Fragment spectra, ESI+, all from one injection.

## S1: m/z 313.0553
x 91.0549 | int 3
x 98.9756 | int 2
x 103.0551 | int 3
x 111.0440 | int 3
x 119.0494 | int 4
x 121.0285 | int 3
x 131.0494 | int 25 | label C9H7O+
x 133.0289 | int 2
x 139.0388 | int 12 | label C7H7O3+
x 147.0441 | int 9 | label C9H7O2+
x 149.0235 | int 2
x 151.0384 | int 5 | label C8H7O3+
x 159.0442 | int 50 | label C10H7O2+
x 163.0387 | int 5 | label C9H7O3+
x 167.0341 | int 100 | label C8H7O4+
x 175.0393 | int 11 | label C10H7O3+
x 177.0178 | int 3
x 177.0548 | int 16 | label C10H9O3+
x 178.0262 | int 4
x 179.0337 | int 7 | label C9H7O4+
x 181.0128 | int 6 | label C8H5O5+
x 187.0391 | int 49 | label C11H7O3+
x 193.0492 | int 4
x 195.0288 | int 17 | label C9H7O5+
x 203.0341 | int 19 | label C11H7O4+
x 205.0496 | int 70 | label C11H9O4+
x 207.0290 | int 70 | label C10H7O5+
x 215.0339 | int 45 | label C12H7O4+ loss of CH6O5
x 221.0446 | int 8 | label C11H9O5+ loss of C2H4O4
x 231.0289 | int 79 | label C12H7O5+ loss of CH6O4
x 233.0208 | int 4
x 233.0445 | int 77 | label C12H9O5+ loss of CH4O4
x 249.0396 | int 41 | label C12H9O6+ loss of CH2O2 + H2O
x 267.0500 | int 6 | label C12H11O7+ loss of CH2O2
x 277.0341 | int 18 | label C13H9O7+ loss of 2 H2O
x 295.0448 | int 48 | label C13H11O8+ loss of H2O
Interpretation: The ion is C13H13O9+. (p = 0.99). CE 27.5.

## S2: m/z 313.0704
x 135.0440 | int 3
x 139.0542 | int 15 | label C11H7+
x 141.0704 | int 2
x 149.0235 | int 5 | label C8H5O3+
x 153.0704 | int 2
x 155.0855 | int 2
x 165.0699 | int 7 | label C13H9+
x 167.0492 | int 14 | label C12H7O+
x 168.0567 | int 6
x 169.0647 | int 2
x 183.0804 | int 11 | label C13H11O+
x 195.0441 | int 12 | label C13H7O2+
x 196.0515 | int 2
x 197.0596 | int 5 | label C13H9O2+
x 201.0547 | int 2
x 211.0754 | int 12 | label C14H11O2+
x 213.0549 | int 2
x 215.0337 | int 4
x 223.0387 | int 5
x 225.0546 | int 42 | label C14H9O3+ loss of C3H4O3
x 226.0614 | int 2
x 229.0497 | int 4
x 239.0706 | int 5 | label C15H11O3+ loss of C2H2O3
x 241.0862 | int 10 | label C15H13O3+ loss of C2O3
x 243.0284 | int 3
x 253.0496 | int 30 | label C15H9O4+ loss of C2H4O2
x 254.0574 | int 23 | label C15H10O4+•
x 255.0639 | int 2
x 257.0449 | int 4
x 267.0650 | int 4 | label C16H11O4+ loss of CH2O2
x 271.0600 | int 12 | label C15H11O5+ loss of C2H2O
x 281.0444 | int 100 | label C16H9O5+ loss of CH4O
x 285.0753 | int 12 | label C16H13O5+ loss of CO
x 295.0966 | int 2
x 299.0549 | int 14 | label C16H11O6+ loss of CH2
x 313.0706 | int 34 | label C17H13O6+ precursor
Interpretation: The ion is C17H13O6+. (p = 0.97). CE 27.5.

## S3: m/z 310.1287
x 69.0342 | int 1 | label C4H5O+
x 69.9367 | int 3
x 71.0498 | int 2 | label C4H7O+
x 82.0657 | int 2 | label C5H8N+
x 84.0815 | int 5 | label C5H10N+
x 85.0848 | int 1
x 98.9760 | int 2
x 122.0967 | int 1 | label C8H12N+
x 124.0760 | int 16 | label C7H10NO+
x 124.1122 | int 4 | label C8H14N+
x 131.0706 | int 3 | label C6H11O3+
x 136.0754 | int 2 | label C8H10NO+
x 150.0913 | int 2 | label C9H12NO+
x 162.0915 | int 2 | label C10H12NO+
x 163.0992 | int 2
x 174.1275 | int 5 | label C12H16N+
x 176.1072 | int 2 | label C11H14NO+
x 178.0865 | int 2 | label C10H12NO2+
x 180.1018 | int 2 | label C10H14NO2+
x 188.1067 | int 1 | label C12H14NO+
x 190.1230 | int 5 | label C12H16NO+
x 200.1077 | int 3 | label C13H14NO+
x 202.1232 | int 6 | label C13H16NO+
x 218.1181 | int 9 | label C13H16NO2+ loss of C2H4O4
x 220.1331 | int 3 | label C13H18NO2+ loss of C2H2O4
x 228.1018 | int 4 | label C14H14NO2+ loss of CH6O4
x 230.1170 | int 2 | label C14H16NO2+ loss of CH4O4
x 236.1284 | int 3 | label C13H18NO3+ loss of C2H2O3
x 246.1127 | int 13 | label C14H16NO3+ loss of CH2O2 + H2O
x 248.1284 | int 3 | label C14H18NO3+ loss of CH2O3
x 264.1229 | int 11 | label C14H18NO4+ loss of CH2O2
x 266.1387 | int 4 | label C14H20NO4+ loss of CO2
x 274.1073 | int 4 | label C15H16NO4+ loss of 2 H2O
x 282.1339 | int 1 | label C14H20NO5+ loss of CO
x 292.1181 | int 27 | label C15H18NO5+ loss of H2O
x 310.1285 | int 100 | label C15H20NO6+ precursor
Interpretation: Likely formula C15H19NO6 ([M+H]+, ion C15H20NO6+). (p = 0.92). CE 27.5.

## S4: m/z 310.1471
x 55.0550 | int 5 | label C4H7+
x 70.0295 | int 4 | label C3H4NO+
x 83.0499 | int 9 | label C5H7O+
x 88.0400 | int 32 | label C3H6NO2+
x 91.0547 | int 4 | label C7H7+
x 105.0703 | int 21 | label C8H9+
x 107.0861 | int 9 | label C8H11+
x 111.0267 | int 4 | label C6H7S+
x 119.0859 | int 12 | label C9H11+
x 121.1014 | int 5 | label C9H13+
x 125.0421 | int 5 | label C7H9S+
x 133.0648 | int 4 | label C9H9O+
x 133.1012 | int 6 | label C10H13+
x 137.0422 | int 25 | label C8H9S+
x 138.0912 | int 3 | label C8H12NO+
x 139.0577 | int 18 | label C8H11S+
x 145.1012 | int 7 | label C11H13+
x 147.1171 | int 16 | label C11H15+
x 148.0471 | int 7
x 159.1172 | int 10 | label C12H15+
x 161.0962 | int 4 | label C11H13O+
x 161.1325 | int 10 | label C12H17+
x 166.0864 | int 7 | label C9H12NO2+
x 179.0891 | int 5 | label C11H15S+
x 181.1050 | int 10 | label C11H17S+
x 187.1120 | int 7 | label C13H15O+
x 189.1275 | int 23 | label C13H17O+
x 191.1433 | int 6 | label C13H19O+
x 193.1055 | int 5 | label C12H17S+
x 212.0740 | int 10 | label C10H14NO2S+ loss of C6H10O
x 221.0993 | int 14 | label C13H17OS+ loss of C3H7NO2
x 223.1152 | int 30 | label C13H19OS+ loss of C3H5NO2
x 226.0896 | int 7 | label C11H16NO2S+ loss of C5H8O
x 252.1056 | int 4 | label C13H18NO2S+ loss of C3H6O
x 293.1206 | int 5 | label C16H21O3S+ loss of NH3
x 310.1472 | int 100 | label C16H24NO3S+ precursor
Interpretation: The ion is C16H24NO3S+. (p = 0.97). CE 27.5.

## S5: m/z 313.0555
x 57.0706 | int 3
x 91.0548 | int 4 | label C7H7+
x 103.0549 | int 3
x 111.0449 | int 4
x 119.0495 | int 3
x 121.0285 | int 3
x 131.0492 | int 22 | label C9H7O+
x 139.0391 | int 9 | label C7H7O3+
x 147.0440 | int 9 | label C9H7O2+
x 151.0386 | int 4 | label C8H7O3+
x 157.0284 | int 2
x 159.0442 | int 43 | label C10H7O2+
x 163.0391 | int 7 | label C9H7O3+
x 167.0340 | int 100 | label C8H7O4+
x 175.0389 | int 11 | label C10H7O3+
x 177.0552 | int 11 | label C10H9O3+
x 179.0341 | int 6 | label C9H7O4+
x 180.0880 | int 4
x 181.0127 | int 6 | label C8H5O5+
x 181.0910 | int 8
x 187.0391 | int 42 | label C11H7O3+
x 191.0340 | int 5 | label C10H7O4+
x 195.0288 | int 15 | label C9H7O5+
x 203.0343 | int 19 | label C11H7O4+
x 205.0496 | int 71 | label C11H9O4+
x 207.0289 | int 63 | label C10H7O5+
x 215.0341 | int 42 | label C12H7O4+ loss of CH6O5
x 221.0444 | int 6 | label C11H9O5+ loss of C2H4O4
x 231.0289 | int 73 | label C12H7O5+ loss of CH6O4
x 233.0446 | int 72 | label C12H9O5+ loss of CH4O4
x 249.0153 | int 3
x 249.0396 | int 34 | label C12H9O6+ loss of CH2O2 + H2O
x 267.0501 | int 6 | label C12H11O7+ loss of CH2O2
x 277.0343 | int 17 | label C13H9O7+ loss of 2 H2O
x 295.0139 | int 3
x 295.0449 | int 43 | label C13H11O8+ loss of H2O
Interpretation: The ion is C13H13O9+. (p = 0.99). CE 27.5.

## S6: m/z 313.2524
x 55.0551 | int 9 | label C4H7+
x 57.0708 | int 14 | label C4H9+
x 67.0550 | int 21 | label C5H7+
x 69.0707 | int 12 | label C5H9+
x 79.0549 | int 26 | label C6H7+
x 81.0706 | int 22 | label C6H9+
x 83.0862 | int 10 | label C6H11+
x 91.0548 | int 9 | label C7H7+
x 93.0704 | int 17 | label C7H9+
x 95.0861 | int 35 | label C7H11+
x 105.0703 | int 15 | label C8H9+
x 107.0860 | int 74 | label C8H11+
x 109.1016 | int 30 | label C8H13+
x 119.0859 | int 18 | label C9H11+
x 121.1015 | int 23 | label C9H13+
x 123.1170 | int 12 | label C9H15+
x 131.0856 | int 8 | label C10H11+
x 133.1014 | int 16 | label C10H13+
x 135.1171 | int 9 | label C10H15+
x 145.1014 | int 17 | label C11H13+
x 147.1168 | int 10 | label C11H15+
x 157.1013 | int 8 | label C12H13+
x 159.1170 | int 13 | label C12H15+
x 161.1324 | int 8 | label C12H17+
x 173.1325 | int 9 | label C13H17+
x 175.1483 | int 15 | label C13H19+
x 177.1638 | int 22 | label C13H21+
x 185.1324 | int 8 | label C14H17+
x 187.1481 | int 14 | label C14H19+
x 201.1641 | int 8 | label C15H21+
x 205.1589 | int 31 | label C14H21O+
x 225.1638 | int 8 | label C17H21+ loss of C5H12O
x 255.2107 | int 8 | label C19H27+ loss of C3H6O
x 285.2576 | int 16 | label C21H33+ loss of CO
x 295.2421 | int 52 | label C22H31+ loss of H2O
x 313.2524 | int 100 | label C22H33O+ precursor
Interpretation: The ion is C22H33O+. (p = 0.99). CE 27.5.

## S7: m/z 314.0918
x 69.0342 | int 3 | label C4H5O+
x 97.0290 | int 46 | label C5H5O2+
x 108.0813 | int 8
x 136.0619 | int 100 | label C5H6N5+ protonated adenine
x 143.0167 | int 2 | label C6H7O2S+
x 152.0708 | int 6 | label C8H10NO2+
x 153.0184 | int 5
x 164.0569 | int 6 | label C6H6N5O+
x 178.0725 | int 3 | label C7H8N5O+
x 296.0810 | int 4
x 314.0906 | int 8 | label C11H16N5O4S+ precursor
Interpretation: Neutral formula C11H15N5O4S ([M+H]+); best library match 5'-Deoxy-5'-(methylsulfinyl)adenosine, SMILES O1C(CS(C)=O)C(O)C(O)C1n1cnc2c(N)ncnc21. Stereochemistry is not determined. Compound class: Nucleosides, nucleotides, and analogues > 5'-deoxyribonucleosides. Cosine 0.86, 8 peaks. CE 27.5.

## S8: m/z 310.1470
x 58.9959 | int 10 | label C2H3S+
x 86.9906 | int 10 | label C3H3OS+
x 100.0221 | int 57 | label C4H6NS+
x 105.0009 | int 15 | label C3H5O2S+
x 146.0271 | int 80 | label C5H8NO2S+
x 310.1472 | int 100 | label C16H24NO3S+ precursor
Interpretation: Formula only (level 4): C16H23NO3S, [M+H]+. CE 27.5.

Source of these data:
Organism listed for the study: Punica granatum
Acquired on: Q Exactive
Title: Reference metabolome of Punica granatum, several tissues, redundant spectra removed
